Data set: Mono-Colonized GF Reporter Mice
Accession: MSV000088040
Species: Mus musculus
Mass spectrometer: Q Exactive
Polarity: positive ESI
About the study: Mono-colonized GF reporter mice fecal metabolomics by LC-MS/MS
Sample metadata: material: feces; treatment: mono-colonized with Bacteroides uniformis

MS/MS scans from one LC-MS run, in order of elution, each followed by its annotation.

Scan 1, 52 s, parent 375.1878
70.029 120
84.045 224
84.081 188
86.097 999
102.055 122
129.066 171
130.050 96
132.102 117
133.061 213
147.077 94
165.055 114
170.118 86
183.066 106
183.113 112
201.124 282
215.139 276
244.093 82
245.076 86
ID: Likely formula C15H26N4O7 ([M+H]+, ion C15H27N4O7+). Likely class: Polypeptides.
Peak formulas, by exact mass: 244.093 C9H14N3O5+ | 215.139 C10H19N2O3+ | 201.124 C9H17N2O3+ | 183.113 C9H15N2O2+ | 183.066 C9H11O4+ | 170.118 C9H16NO2+ | 165.055 C9H9O3+ | 147.077 C5H11N2O3+ | 133.061 C4H9N2O3+ | 132.102 C6H14NO2+ | 130.050 C5H8NO3+ | 129.066 C5H9N2O2+ | 102.055 C4H8NO2+ | 86.097 C5H12N+ | 84.081 C5H10N+ | 84.045 C4H6NO+ | 70.029 C3H4NO+
Candidates for C15H26N4O7 [M+H]+, with the chance of each: Leu-Glu-Asn, CC(C)CC(N)C(=O)NC(CCC(=O)O)C(=O)NC(CC(N)=O)C(=O)O: 0.05 | Leu-Asp-Gln, CC(C)CC(N)C(=O)NC(CC(=O)O)C(=O)NC(CCC(N)=O)C(=O)O: 0.03 | Ile-Glu-Asn, CCC(C)C(N)C(=O)NC(CCC(=O)O)C(=O)NC(CC(N)=O)C(=O)O: 0.03 | something else: 0.89

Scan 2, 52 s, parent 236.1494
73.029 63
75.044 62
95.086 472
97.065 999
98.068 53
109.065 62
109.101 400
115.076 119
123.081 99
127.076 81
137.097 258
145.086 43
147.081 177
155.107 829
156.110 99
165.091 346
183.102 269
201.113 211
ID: Likely formula C10H18O5 ([M+NH4]+, ion C10H22NO5+).
Peak formulas, by exact mass: 201.113 C10H17O4+ (H2O + NH3 lost) | 183.102 C10H15O3+ (2 H2O + NH3 lost) | 165.091 C10H13O2+ (H9NO3 lost) | 155.107 C9H15O2+ (CH7NO3 lost) | 147.081 C10H11O+ (H11NO4 lost) | 145.086 C7H13O3+ (C3H9NO2 lost) | 127.076 C7H11O2+ | 115.076 C6H11O2+ | 109.101 C8H13+ | 109.065 C7H9O+ | 97.065 C6H9O+ | 95.086 C7H11+ | 75.044 C3H7O2+ | 73.029 C3H5O2+

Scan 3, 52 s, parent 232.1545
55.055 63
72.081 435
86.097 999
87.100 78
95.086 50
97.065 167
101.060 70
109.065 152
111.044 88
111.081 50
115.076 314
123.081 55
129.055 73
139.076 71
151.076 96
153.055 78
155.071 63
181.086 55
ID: Composition C11H22NO4+; not identified further. Likely class: Carboxylic acids and derivatives.
Peak formulas, by exact mass: 155.071 C8H11O3+ (C3H11NO lost) | 151.076 C9H11O2+ (C2H11NO2 lost) | 139.076 C8H11O2+ (C3H11NO2 lost) | 129.055 C6H9O3+ | 115.076 C6H11O2+ | 111.081 C7H11O+ | 111.044 C6H7O2+ | 109.065 C7H9O+ | 101.060 C5H9O2+ | 97.065 C6H9O+ | 95.086 C7H11+ | 86.097 C5H12N+ | 72.081 C4H10N+ | 55.055 C4H7+

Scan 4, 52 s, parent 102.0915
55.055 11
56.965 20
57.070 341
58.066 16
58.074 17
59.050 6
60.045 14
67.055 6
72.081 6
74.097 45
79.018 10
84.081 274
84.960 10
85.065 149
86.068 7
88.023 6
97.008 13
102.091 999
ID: Composition C5H12NO+; not identified further.
Peak formulas, by exact mass: 102.091 precursor | 85.065 C5H9O+ (NH3 lost) | 84.081 C5H10N+ (H2O lost) | 74.097 C4H12N+ (CO lost) | 58.066 C3H8N+ (C2H4O lost) | 57.070 C4H9+ (CH3NO lost)

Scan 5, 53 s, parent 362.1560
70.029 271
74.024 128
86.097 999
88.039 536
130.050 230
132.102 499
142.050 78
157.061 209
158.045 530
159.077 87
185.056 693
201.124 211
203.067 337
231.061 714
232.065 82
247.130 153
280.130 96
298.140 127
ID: Likely formula C14H23N3O8 ([M+H]+, ion C14H24N3O8+).
Peak formulas, by exact mass: 298.140 C13H20N3O5+ (CH2O2 + H2O lost) | 280.130 C13H18N3O4+ (CH6O4 lost) | 247.130 C10H19N2O5+ | 231.061 C8H11N2O6+ | 203.067 C7H11N2O5+ | 201.124 C9H17N2O3+ | 185.056 C7H9N2O4+ | 159.077 C6H11N2O3+ | 158.045 C6H8NO4+ | 157.061 C6H9N2O3+ | 142.050 C6H8NO3+ | 132.102 C6H14NO2+ | 130.050 C5H8NO3+ | 88.039 C3H6NO2+ | 86.097 C5H12N+ | 74.024 C2H4NO2+ | 70.029 C3H4NO+
Candidates for C14H23N3O8 [M+H]+, with the chance of each: Asp-Asp-Ile, CCC(C)C(NC(=O)C(CC(=O)O)NC(=O)C(N)CC(=O)O)C(=O)O: 0.12 | Asp-Asp-Leu, CC(C)CC(NC(=O)C(CC(=O)O)NC(=O)C(N)CC(=O)O)C(=O)O: 0.11 | something else: 0.77

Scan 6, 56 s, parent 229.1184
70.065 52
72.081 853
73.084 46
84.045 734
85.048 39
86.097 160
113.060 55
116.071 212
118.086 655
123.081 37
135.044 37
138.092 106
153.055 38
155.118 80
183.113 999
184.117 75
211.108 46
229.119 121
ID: Composition C10H17N2O4+; not identified further. Likely class: Carboxylic acids and derivatives.
Peak formulas, by exact mass: 229.119 precursor | 211.108 C10H15N2O3+ (H2O lost) | 183.113 C9H15N2O2+ (CH2O2 lost) | 155.118 C8H15N2O+ (C2H2O3 lost) | 138.092 C8H12NO+ (C2H5NO3 lost) | 118.086 C5H12NO2+ | 116.071 C5H10NO2+ | 113.060 C6H9O2+ | 86.097 C5H12N+ | 84.045 C4H6NO+ | 72.081 C4H10N+ | 70.065 C4H8N+
Candidates for C10H16N2O4 [M+H]+, with the chance of each: Pyroglutamylvaline, CC(C)C(NC(=O)C1CCC(=O)N1)C(=O)O: 0.29 | 3-(3,6-dioxo-5-propan-2-ylpiperazin-2-yl)propanoic acid, CC(C)C1NC(=O)C(CCC(=O)O)NC1=O: 0.07 | something else: 0.64

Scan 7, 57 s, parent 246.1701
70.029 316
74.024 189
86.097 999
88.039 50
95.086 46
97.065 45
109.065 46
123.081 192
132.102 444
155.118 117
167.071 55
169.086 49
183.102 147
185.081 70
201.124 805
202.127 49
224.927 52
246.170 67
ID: Composition C12H24NO4+; not identified further. Likely class: Carboxylic acids and derivatives.
Peak formulas, by exact mass: 246.170 precursor | 183.102 C10H15O3+ (C2H9NO lost) | 169.086 C9H13O3+ (C3H11NO lost) | 132.102 C6H14NO2+ | 109.065 C7H9O+ | 97.065 C6H9O+ | 95.086 C7H11+ | 88.039 C3H6NO2+ | 86.097 C5H12N+ | 74.024 C2H4NO2+ | 70.029 C3H4NO+

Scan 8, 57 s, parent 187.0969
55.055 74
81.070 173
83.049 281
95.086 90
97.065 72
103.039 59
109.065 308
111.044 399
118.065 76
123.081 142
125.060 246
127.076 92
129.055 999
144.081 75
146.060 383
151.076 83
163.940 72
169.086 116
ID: Likely formula C9H14O4 ([M+H]+, ion C9H15O4+).
Peak formulas, by exact mass: 169.086 C9H13O3+ (H2O lost) | 151.076 C9H11O2+ (2 H2O lost) | 129.055 C6H9O3+ (C3H6O lost) | 127.076 C7H11O2+ (C2H4O2 lost) | 125.060 C7H9O2+ (C2H6O2 lost) | 111.044 C6H7O2+ (C3H8O2 lost) | 109.065 C7H9O+ (C2H6O3 lost) | 103.039 C4H7O3+ (C5H8O lost) | 97.065 C6H9O+ (C3H6O3 lost) | 95.086 C7H11+ (C2H4O4 lost) | 83.049 C5H7O+ | 81.070 C6H9+ | 55.055 C4H7+

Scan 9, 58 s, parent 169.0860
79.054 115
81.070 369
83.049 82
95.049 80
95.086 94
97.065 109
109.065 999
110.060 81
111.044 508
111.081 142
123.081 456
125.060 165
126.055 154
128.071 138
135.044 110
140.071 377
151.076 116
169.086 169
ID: Composition C9H13O3+; not identified further.
Peak formulas, by exact mass: 169.086 precursor | 151.076 C9H11O2+ (H2O lost) | 135.044 C8H7O2+ (CH6O lost) | 125.060 C7H9O2+ (C2H4O lost) | 111.081 C7H11O+ (C2H2O2 lost) | 111.044 C6H7O2+ (C3H6O lost) | 109.065 C7H9O+ (C2H4O2 lost) | 97.065 C6H9O+ (C3H4O2 lost) | 95.086 C7H11+ (C2H2O3 lost) | 95.049 C6H7O+ (C3H6O2 lost) | 83.049 C5H7O+ (C4H6O2 lost) | 81.070 C6H9+ (C3H4O3 lost) | 79.054 C6H7+ (C3H6O3 lost)

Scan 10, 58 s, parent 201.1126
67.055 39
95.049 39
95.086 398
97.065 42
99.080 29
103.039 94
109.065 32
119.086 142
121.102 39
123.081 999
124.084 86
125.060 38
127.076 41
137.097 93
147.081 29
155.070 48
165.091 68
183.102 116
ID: Composition C10H17O4+; not identified further.
Peak formulas, by exact mass: 183.102 C10H15O3+ (H2O lost) | 165.091 C10H13O2+ (2 H2O lost) | 155.070 C8H11O3+ (C2H6O lost) | 127.076 C7H11O2+ (C3H6O2 lost) | 119.086 C9H11+ (CH6O4 lost) | 103.039 C4H7O3+ (C6H10O lost) | 97.065 C6H9O+ | 95.086 C7H11+

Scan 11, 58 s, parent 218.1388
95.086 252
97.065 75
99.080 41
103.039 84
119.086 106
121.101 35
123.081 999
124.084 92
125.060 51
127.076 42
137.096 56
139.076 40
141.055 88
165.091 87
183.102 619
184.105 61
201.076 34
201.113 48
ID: Composition C10H20NO4+; not identified further.
Peak formulas, by exact mass: 201.113 C10H17O4+ (NH3 lost) | 183.102 C10H15O3+ (H2O + NH3 lost) | 165.091 C10H13O2+ (2 H2O + NH3 lost) | 141.055 C7H9O3+ (C3H11NO lost) | 139.076 C8H11O2+ (C2H9NO2 lost) | 127.076 C7H11O2+ (C3H9NO2 lost) | 125.060 C7H9O2+ (C3H11NO2 lost) | 119.086 C9H11+ (CH9NO4 lost) | 103.039 C4H7O3+ | 99.080 C6H11O+ | 97.065 C6H9O+ | 95.086 C7H11+

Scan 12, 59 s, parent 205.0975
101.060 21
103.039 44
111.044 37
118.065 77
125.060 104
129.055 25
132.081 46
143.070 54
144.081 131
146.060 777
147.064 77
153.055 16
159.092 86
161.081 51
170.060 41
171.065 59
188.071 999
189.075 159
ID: C11H12N2O2, seen as [M+H]+. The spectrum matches Tryptophan, C(c1c[nH]c2ccccc12)C(N)C(=O)O (MSI level 2). Could also be O=C(O)CNCc1c[nH]c2ccccc12. Class: Indoles and derivatives.
Peak formulas, by exact mass: 188.071 C11H10NO2+ (NH3 lost) | 170.060 C11H8NO+ (H2O + NH3 lost) | 159.092 C10H11N2+ (CH2O2 lost) | 146.060 C9H8NO+ (C2H5NO lost) | 144.081 C10H10N+ (CH3NO2 lost) | 132.081 C9H10N+ (C2H3NO2 lost) | 118.065 C8H8N+ (C3H5NO2 lost)

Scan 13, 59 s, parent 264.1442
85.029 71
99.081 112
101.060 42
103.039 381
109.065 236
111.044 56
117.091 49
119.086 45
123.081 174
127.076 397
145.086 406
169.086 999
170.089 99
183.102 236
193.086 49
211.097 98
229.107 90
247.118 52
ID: Composition C11H22NO6+; not identified further.
Peak formulas, by exact mass: 247.118 C11H19O6+ (NH3 lost) | 229.107 C11H17O5+ (H2O + NH3 lost) | 211.097 C11H15O4+ (2 H2O + NH3 lost) | 193.086 C11H13O3+ (H9NO3 lost) | 183.102 C10H15O3+ (CH7NO3 lost) | 169.086 C9H13O3+ (C2H9NO3 lost) | 145.086 C7H13O3+ | 127.076 C7H11O2+ | 119.086 C9H11+ | 117.091 C6H13O2+ | 111.044 C6H7O2+ | 109.065 C7H9O+ | 103.039 C4H7O3+ | 101.060 C5H9O2+ | 99.081 C6H11O+ | 85.029 C4H5O2+

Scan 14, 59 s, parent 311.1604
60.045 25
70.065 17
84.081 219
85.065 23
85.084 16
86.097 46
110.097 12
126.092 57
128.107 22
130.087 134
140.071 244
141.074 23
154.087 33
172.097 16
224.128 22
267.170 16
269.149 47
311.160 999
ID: Likely formula C15H22N2O5 ([M+H]+, ion C15H23N2O5+). Likely class: Carboxylic acids and derivatives.
Peak formulas, by exact mass: 311.160 precursor | 269.149 C13H21N2O4+ (C2H2O lost) | 267.170 C14H23N2O3+ (CO2 lost) | 224.128 C12H18NO3+ (C3H5NO2 lost) | 172.097 C8H14NO3+ | 154.087 C8H12NO2+ | 140.071 C7H10NO2+ | 130.087 C6H12NO2+ | 128.107 C7H14NO+ | 126.092 C7H12NO+ | 110.097 C7H12N+ | 86.097 C5H12N+ | 85.065 C5H9O+ | 84.081 C5H10N+ | 70.065 C4H8N+ | 60.045 C2H6NO+
Candidates for C15H22N2O5 [M+H]+, with the chance of each: COc1cn(CCCCC(NC(C)=O)C(=O)O)c(C)cc1=O (in silico): 0.07 | CCc1c(O)c(=O)ccn1CCCCC(NC(C)=O)C(=O)O (in silico): 0.03 | something else: 0.90

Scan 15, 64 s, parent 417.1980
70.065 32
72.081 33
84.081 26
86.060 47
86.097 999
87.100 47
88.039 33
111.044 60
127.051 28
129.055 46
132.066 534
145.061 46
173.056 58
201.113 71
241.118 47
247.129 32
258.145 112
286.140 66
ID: Likely formula C17H28N4O8 ([M+H]+, ion C17H29N4O8+). Likely class: Carboxylic acids and derivatives.
Peak formulas, by exact mass: 286.140 C12H20N3O5+ | 258.145 C11H20N3O4+ | 241.118 C11H17N2O4+ | 201.113 C10H17O4+ | 173.056 C6H9N2O4+ | 145.061 C5H9N2O3+ | 132.066 C5H10NO3+ | 129.055 C6H9O3+ | 111.044 C6H7O2+ | 86.097 C5H12N+ | 86.060 C4H8NO+
Candidates for C17H28N4O8 [M+H]+, with the chance of each: CCC(C)C(NC(=O)C(CC(=O)O)NC(=O)CN)C(=O)N1CC(O)CC1C(=O)O (in silico): 0.15 | CC(C)CC(NC(=O)C(CC(=O)O)NC(=O)CN)C(=O)N1CC(O)CC1C(=O)O (in silico): 0.04 | something else: 0.81

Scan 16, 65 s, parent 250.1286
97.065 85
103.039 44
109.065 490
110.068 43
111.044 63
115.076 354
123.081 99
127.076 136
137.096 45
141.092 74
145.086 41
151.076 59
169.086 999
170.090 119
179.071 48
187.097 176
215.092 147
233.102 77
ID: Composition C10H20NO6+; not identified further.
Peak formulas, by exact mass: 233.102 C10H17O6+ (NH3 lost) | 215.092 C10H15O5+ (H2O + NH3 lost) | 187.097 C9H15O4+ (CH5NO2 lost) | 179.071 C10H11O3+ (H9NO3 lost) | 169.086 C9H13O3+ (CH7NO3 lost) | 151.076 C9H11O2+ (CH9NO4 lost) | 145.086 C7H13O3+ | 141.092 C8H13O2+ | 127.076 C7H11O2+ | 115.076 C6H11O2+ | 111.044 C6H7O2+ | 109.065 C7H9O+ | 103.039 C4H7O3+ | 97.065 C6H9O+

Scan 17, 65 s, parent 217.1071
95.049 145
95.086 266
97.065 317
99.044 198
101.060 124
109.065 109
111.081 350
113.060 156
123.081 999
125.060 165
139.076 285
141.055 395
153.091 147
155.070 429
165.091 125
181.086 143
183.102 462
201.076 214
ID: Composition C10H17O5+; not identified further.
Peak formulas, by exact mass: 201.076 C9H13O5+ (CH4 lost) | 181.086 C10H13O3+ (2 H2O lost) | 155.070 C8H11O3+ (C2H6O2 lost) | 153.091 C9H13O2+ (CH2O2 + H2O lost) | 141.055 C7H9O3+ (C3H8O2 lost) | 139.076 C8H11O2+ (C2H6O3 lost) | 125.060 C7H9O2+ (C3H8O3 lost) | 113.060 C6H9O2+ | 111.081 C7H11O+ | 109.065 C7H9O+ | 101.060 C5H9O2+ | 99.044 C5H7O2+ | 97.065 C6H9O+ | 95.086 C7H11+ | 95.049 C6H7O+

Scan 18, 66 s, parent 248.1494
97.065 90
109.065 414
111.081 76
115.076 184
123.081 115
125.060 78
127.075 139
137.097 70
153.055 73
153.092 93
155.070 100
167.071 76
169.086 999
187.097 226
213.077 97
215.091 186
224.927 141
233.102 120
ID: Likely formula C11H18O5 ([M+NH4]+, ion C11H22NO5+).
Peak formulas, by exact mass: 187.097 C9H15O4+ (C2H7NO lost) | 169.086 C9H13O3+ (C2H9NO2 lost) | 167.071 C9H11O3+ (C2H11NO2 lost) | 155.070 C8H11O3+ (C3H11NO2 lost) | 153.092 C9H13O2+ (C2H9NO3 lost) | 153.055 C8H9O3+ (C3H13NO2 lost) | 127.075 C7H11O2+ | 125.060 C7H9O2+ | 115.076 C6H11O2+ | 111.081 C7H11O+ | 109.065 C7H9O+ | 97.065 C6H9O+

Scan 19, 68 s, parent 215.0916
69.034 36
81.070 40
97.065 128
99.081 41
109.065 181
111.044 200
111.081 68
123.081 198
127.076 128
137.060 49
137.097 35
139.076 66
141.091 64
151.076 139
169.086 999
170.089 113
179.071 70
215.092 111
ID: Composition C10H15O5+; not identified further.
Peak formulas, by exact mass: 215.092 precursor | 179.071 C10H11O3+ (2 H2O lost) | 169.086 C9H13O3+ (CH2O2 lost) | 151.076 C9H11O2+ (CH2O2 + H2O lost) | 141.091 C8H13O2+ (C2H2O3 lost) | 139.076 C8H11O2+ (C2H4O3 lost) | 137.060 C8H9O2+ (C2H6O3 lost) | 127.076 C7H11O2+ (C3H4O3 lost) | 111.081 C7H11O+ | 111.044 C6H7O2+ | 109.065 C7H9O+ | 99.081 C6H11O+ | 97.065 C6H9O+ | 81.070 C6H9+

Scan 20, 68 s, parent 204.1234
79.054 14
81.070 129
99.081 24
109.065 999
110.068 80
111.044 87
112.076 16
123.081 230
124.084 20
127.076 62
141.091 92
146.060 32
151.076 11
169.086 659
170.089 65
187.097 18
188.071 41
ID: Composition C9H18NO4+; not identified further. Likely class: Lactones.
Peak formulas, by exact mass: 169.086 C9H13O3+ (H2O + NH3 lost) | 141.091 C8H13O2+ (CH5NO2 lost) | 127.076 C7H11O2+ (C2H7NO2 lost) | 111.044 C6H7O2+ (C3H11NO2 lost) | 109.065 C7H9O+ (C2H9NO3 lost) | 81.070 C6H9+
